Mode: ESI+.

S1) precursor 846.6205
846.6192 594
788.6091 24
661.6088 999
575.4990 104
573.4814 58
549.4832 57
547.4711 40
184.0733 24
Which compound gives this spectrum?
[M+H]+ of PS 40:1, C46H88NO10P (rule-based lipid annotation). Sum composition; the individual chains are not resolved. It comes off at 14.1 min.
Annotated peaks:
- 547.4711 C35H63O4+
- 846.6192 C46H89NO10P+ (precursor)

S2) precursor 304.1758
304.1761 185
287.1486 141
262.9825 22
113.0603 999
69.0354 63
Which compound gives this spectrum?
C14H26NO6+; most likely C14H22O6 as [M+NH4]+. No structure assigned. Likely class: Carboxylic acids and derivatives. Confidence 0.97. It comes off at 14.4 min.
Structure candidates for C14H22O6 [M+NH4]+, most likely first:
- C=C(C)C(=O)OCCOCCOCCOC(=O)C(=C)C, p=0.55
- something else, p=0.45
Annotated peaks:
- 113.0603 C6H9O2+
- 287.1486 C14H23O6+
- 304.1761 C14H26NO6+ (precursor)

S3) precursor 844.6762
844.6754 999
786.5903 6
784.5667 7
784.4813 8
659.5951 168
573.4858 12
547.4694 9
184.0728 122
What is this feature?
Lipid: PC 40:1 (C48H94NO8P, [M+H]+). It comes off at 16.1 min.
Annotated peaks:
- 184.0728 C5H15NO4P+
- 659.5951 C43H79O4+
- 844.6754 C48H95NO8P+ (precursor)

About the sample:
Organism: Mus musculus
Study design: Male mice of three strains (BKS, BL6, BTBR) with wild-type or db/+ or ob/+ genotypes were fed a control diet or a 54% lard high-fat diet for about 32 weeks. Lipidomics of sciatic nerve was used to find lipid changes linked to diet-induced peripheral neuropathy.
Genotype: ob/+ heterozygote
Treatment: high-fat diet (54% kcal lard)
Material: sciatic nerve
Strain: BTBR
Method: QTOF positive mode
Time: 36 weeks of age
Title: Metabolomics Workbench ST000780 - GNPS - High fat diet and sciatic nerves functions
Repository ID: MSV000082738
